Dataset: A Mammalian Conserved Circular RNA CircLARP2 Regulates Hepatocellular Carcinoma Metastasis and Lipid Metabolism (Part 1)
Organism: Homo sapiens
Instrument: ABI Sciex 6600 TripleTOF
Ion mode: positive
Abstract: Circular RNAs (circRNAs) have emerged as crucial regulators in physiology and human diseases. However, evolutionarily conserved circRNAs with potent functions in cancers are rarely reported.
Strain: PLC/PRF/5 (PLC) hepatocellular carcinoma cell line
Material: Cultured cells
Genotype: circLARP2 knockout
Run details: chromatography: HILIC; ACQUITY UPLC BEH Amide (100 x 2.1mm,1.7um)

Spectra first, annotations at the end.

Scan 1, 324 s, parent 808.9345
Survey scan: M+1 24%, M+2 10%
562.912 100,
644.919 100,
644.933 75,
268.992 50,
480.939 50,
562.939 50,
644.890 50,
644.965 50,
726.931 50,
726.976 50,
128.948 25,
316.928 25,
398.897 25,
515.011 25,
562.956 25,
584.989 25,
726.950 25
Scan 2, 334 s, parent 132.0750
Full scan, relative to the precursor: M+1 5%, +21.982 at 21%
44.048 100 <C2H6N+ (loss of C2H4N2O2)>,
43.028 22,
68.049 18,
86.059 10,
90.057 6,
41.039 4,
42.035 2,
58.065 2,
72.056 1,
87.056 1,
87.082 1,
58.052 1
Scan 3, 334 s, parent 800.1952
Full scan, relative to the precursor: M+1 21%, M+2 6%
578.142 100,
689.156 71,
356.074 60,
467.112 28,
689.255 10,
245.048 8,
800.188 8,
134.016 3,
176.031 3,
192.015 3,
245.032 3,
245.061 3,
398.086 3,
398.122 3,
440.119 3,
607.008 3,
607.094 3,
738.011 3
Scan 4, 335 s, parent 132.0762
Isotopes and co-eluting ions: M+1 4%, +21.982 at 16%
44.049 100 <C2H6N+ (loss of C2H4N2O2)>,
43.028 24,
90.052 8,
68.049 4,
86.061 3,
72.056 2,
87.054 1,
42.034 1,
41.036 1,
132.073 1,
87.077 1
Scan 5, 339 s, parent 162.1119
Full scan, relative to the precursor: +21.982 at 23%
60.081 100 <C3H10N+>,
85.030 96,
103.042 78,
43.019 77 <C2H3O+>,
102.092 70 <C5H12NO+ (loss of C2H4O2)>,
58.066 41 <C3H8N+>,
57.033 33 <C3H5O+>,
162.112 25 <C7H16NO3+ precursor>,
59.077 17,
41.043 8,
45.058 8,
59.069 8,
61.025 8
Scan 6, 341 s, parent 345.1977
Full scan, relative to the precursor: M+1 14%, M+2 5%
125.020 100,
184.093 94 <C7H15NNaO3+>,
192.011 34,
104.989 23,
128.955 11,
149.997 11,
176.034 11,
214.126 11,
255.040 11,
263.071 11
Scan 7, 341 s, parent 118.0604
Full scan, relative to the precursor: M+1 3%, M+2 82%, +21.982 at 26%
43.028 100,
55.028 49 <C2H3N2+ (loss of CH5NO2)>,
72.053 45,
76.038 19 <C2H6NO2+ (loss of CH2N2)>,
44.034 9,
73.068 9,
55.053 5,
59.007 5,
73.038 5 <C2H5N2O+ (loss of CH3NO)>
Scan 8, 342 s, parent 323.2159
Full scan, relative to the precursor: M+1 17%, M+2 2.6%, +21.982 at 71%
162.114 100,
60.079 7 <C3H10N+>,
103.041 7,
85.022 2,
102.087 2,
102.095 2,
128.949 2
Scan 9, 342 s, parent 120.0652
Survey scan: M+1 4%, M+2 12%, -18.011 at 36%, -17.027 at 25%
56.049 100 <C3H6N+ (loss of CH2O2 + H2O)>,
74.060 24 <C3H8NO+ (loss of CH2O2)>,
57.034 20 <C3H5O+ (loss of CH5NO2)>,
46.030 4,
102.089 3,
58.064 2
Scan 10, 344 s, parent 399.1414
250.087 100,
136.061 41,
102.058 32,
97.031 24,
74.059 14 <C3H8NO+>,
61.012 10,
176.049 10,
298.091 10 <C14H12N5O3+>,
56.055 5,
70.060 5,
74.023 5 <C2H4NO2+>,
145.020 5,
145.041 5 <C8H5N2O+>,
264.093 5,
298.103 5,
298.110 5,
382.122 5,
399.147 5 <C15H23N6O5S+ precursor>
Scan 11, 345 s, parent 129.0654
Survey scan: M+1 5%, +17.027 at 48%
83.059 100 <C4H7N2+ (loss of CH2O2)>,
56.051 35 <C3H6N+ (loss of C2H3NO2)>,
66.034 11 <C4H4N+ (loss of CH5NO2)>,
42.033 1,
43.040 1
Scan 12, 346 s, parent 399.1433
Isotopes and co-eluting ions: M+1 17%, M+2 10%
250.091 100,
136.062 42 <C5H6N5+ protonated adenine>,
97.028 14 <C5H5O2+>,
102.057 14,
56.050 6 <C3H6N+>,
74.058 6,
69.032 3,
84.040 3,
127.022 3,
145.027 3 <C9H5O2+>,
163.033 3,
163.053 3,
264.093 3,
298.086 3,
298.098 3 <C11H16N5O3S+>,
399.147 3 <C15H23N6O5S+ precursor>
Scan 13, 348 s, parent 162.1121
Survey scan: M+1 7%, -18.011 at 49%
103.039 100 <C4H7O3+ (loss of C3H9N)>,
60.081 98 <C3H10N+>,
43.017 80 <C2H3O+>,
85.028 79 <C4H5O2+ (loss of C3H11NO)>,
102.091 64 <C5H12NO+ (loss of C2H4O2)>,
57.035 27 <C3H5O+>,
58.068 13,
162.111 12 <C7H16NO3+ precursor>,
59.075 10,
41.038 8 <C3H5+>,
44.050 8 <C2H6N+>,
45.057 8,
61.029 6 <C2H5O2+>,
74.060 4 <C3H8NO+ (loss of C4H8O2)>,
84.042 4,
45.062 2,
59.893 2,
107.867 2
Scan 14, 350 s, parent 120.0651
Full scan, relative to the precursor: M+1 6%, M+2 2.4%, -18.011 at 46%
56.050 100 <C3H6N+ (loss of CH2O2 + H2O)>,
74.059 22 <C3H8NO+ (loss of CH2O2)>,
57.032 18 <C3H5O+ (loss of CH5NO2)>,
46.031 2,
41.039 1,
84.043 1
Scan 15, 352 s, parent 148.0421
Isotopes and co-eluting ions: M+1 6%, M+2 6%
74.005 100 <C2H4NS+ (loss of C3H6O2)>,
46.996 38 <CH3S+>,
44.980 10 <CHS+>,
88.018 7,
102.004 6,
85.082 4,
84.078 3,
58.988 1,
61.007 1,
85.087 1,
102.034 1,
120.011 1,
148.045 1
Scan 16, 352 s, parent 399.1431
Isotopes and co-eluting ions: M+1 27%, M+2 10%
250.094 100 <C10H12N5O3+>,
136.064 69,
97.031 45,
102.054 32 <C4H8NO2+>,
56.046 9,
298.094 9,
56.054 6,
145.026 6,
61.013 3,
74.023 3,
74.058 3,
75.024 3,
145.017 3,
163.048 3,
164.018 3,
176.050 3,
249.314 3,
399.141 3 <C15H23N6O5S+ precursor>
Scan 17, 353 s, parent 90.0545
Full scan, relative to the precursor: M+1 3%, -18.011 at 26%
44.050 100 <C2H6N+ (loss of CH2O2)>,
44.997 94 <CHO2+ (loss of C2H7N)>,
43.017 91 <C2H3O+ (loss of CH5NO)>,
45.032 17 <C2H5O+ (loss of CH3NO)>,
73.080 11,
42.031 6,
55.017 6 <C3H3O+ (loss of H2O + NH3)>,
61.025 6,
73.030 6,
73.046 6
Scan 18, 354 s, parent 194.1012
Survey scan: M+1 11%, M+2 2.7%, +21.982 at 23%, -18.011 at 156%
86.061 100 <C4H8NO+>,
70.064 44 <C4H8N+>,
110.061 44 <C6H8NO+ (loss of CH8O4)>,
135.041 44,
44.048 33 <C2H6N+>,
58.068 33,
74.057 33,
176.090 33 <C7H14NO4+ (loss of H2O)>,
56.052 22,
69.036 22,
73.028 22 <C3H5O2+>,
98.062 22,
107.045 22,
41.038 11 <C3H5+>,
42.031 11,
43.019 11,
53.035 11,
68.050 11 <C4H6N+>,
70.070 11,
72.045 11 <C3H6NO+>,
82.061 11,
84.043 11 <C4H6NO+>
Scan 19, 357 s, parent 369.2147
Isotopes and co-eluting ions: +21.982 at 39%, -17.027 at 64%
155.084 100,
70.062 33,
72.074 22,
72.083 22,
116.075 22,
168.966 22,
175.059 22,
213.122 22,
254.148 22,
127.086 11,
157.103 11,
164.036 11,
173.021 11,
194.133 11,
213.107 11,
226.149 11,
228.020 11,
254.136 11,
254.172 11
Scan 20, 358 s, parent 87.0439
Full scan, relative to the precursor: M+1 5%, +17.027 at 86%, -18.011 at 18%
45.034 100 <C2H5O+ (loss of C2H2O)>,
44.998 30 <CHO2+ (loss of C3H6)>,
43.017 24 <C2H3O+ (loss of C2H4O)>,
41.037 8 <C3H5+ (loss of CH2O2)>,
42.043 8,
40.027 3

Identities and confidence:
1 (808.9345): No confident match or formula.
2 (132.0750): Likely formula C4H9N3O2 ([M+H]+, ion C4H10N3O2+). Class: Carboxylic acids and derivatives.
Ranked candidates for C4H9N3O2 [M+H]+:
0.27 Creatine, CN(CC(=O)O)C(=N)N
0.73 other
3 (800.1952): Not annotated.
4 (132.0762): Composition C4H10N3O2+; not identified further. Class: Carboxylic acids and derivatives.
5 (162.1119): Composition C7H16NO3+; not identified further.
6 (345.1977): Composition C14H30N2NaO6+; not identified further. Another ion of the same compound would help confirm this.
7 (118.0604): Likely formula C3H7N3O2 ([M+H]+, ion C3H8N3O2+). Class: Carboxylic acids and derivatives.
8 (323.2159): Composition C14H31N2O6+; not identified further.
9 (120.0652): Likely formula C4H9NO3 ([M+H]+, ion C4H10NO3+). Class: Carboxylic acids and derivatives.
Ranked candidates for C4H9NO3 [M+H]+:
0.49 threonine, CC(O)C(N)C(=O)O
0.04 N-(1,1-dihydroxypropan-2-yl)formamide, CC(NC=O)C(O)O
0.03 N-(1,2-dihydroxypropyl)formamide, CC(O)C(O)NC=O
0.44 other
10 (399.1414): Composition C15H23N6O5S+; not identified further.
11 (129.0654): Composition C5H9N2O2+; not identified further.
Ranked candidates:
0.30 Glutamine, NC(=O)CCC(N)C(=O)O as [M+H-H2O]+
0.17 2-Amino-4-cyanobutanoic acid, N#CCCC(N)C(=O)O as [M+H]+
0.06 5-amino-3,4-dihydro-2H-pyrrole-2-carboxylic acid, NC1=NC(C(=O)O)CC1 as [M+H]+
0.47 other
12 (399.1433): S-adenosyl-L-methionine, C15H22N6O5S, [M+H]+, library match (level 2). SMILES C[S+](CCC(N)C(=O)[O-])CC1OC(n2cnc3c(N)ncnc32)C(O)C1O
13 (162.1121): Composition C7H16NO3+; not identified further. Class: Organonitrogen compounds.
14 (120.0651): Likely formula C4H9NO3 ([M+H]+, ion C4H10NO3+).
Ranked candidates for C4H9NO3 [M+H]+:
0.49 threonine, CC(O)C(N)C(=O)O
0.04 N-(1,1-dihydroxypropan-2-yl)formamide, CC(NC=O)C(O)O
0.03 N-(1,2-dihydroxypropyl)formamide, CC(O)C(O)NC=O
0.44 other
15 (148.0421): Composition C5H10NO2S+; not identified further.
16 (399.1431): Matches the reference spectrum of S-adenosyl-L-methionine. Formula C15H22N6O5S, ion [M+H]+, structure C[S+](CCC(N)C(=O)[O-])CC1OC(n2cnc3c(N)ncnc32)C(O)C1O.
17 (90.0545): Composition C3H8NO2+; not identified further.
18 (194.1012): Likely formula C7H15NO5 ([M+H]+, ion C7H16NO5+). Class: Organooxygen compounds.
19 (369.2147): Not annotated.
20 (87.0439): Likely formula C4H6O2 ([M+H]+, ion C4H7O2+).
Ranked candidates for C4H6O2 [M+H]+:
0.22 beta-Butyrolactone, CC1CC(=O)O1
0.07 Crotonic acid, CC=CC(=O)O
0.03 CC(=O)C(C)=O
0.03 Vinyl acetate, C=COC(C)=O
0.65 other
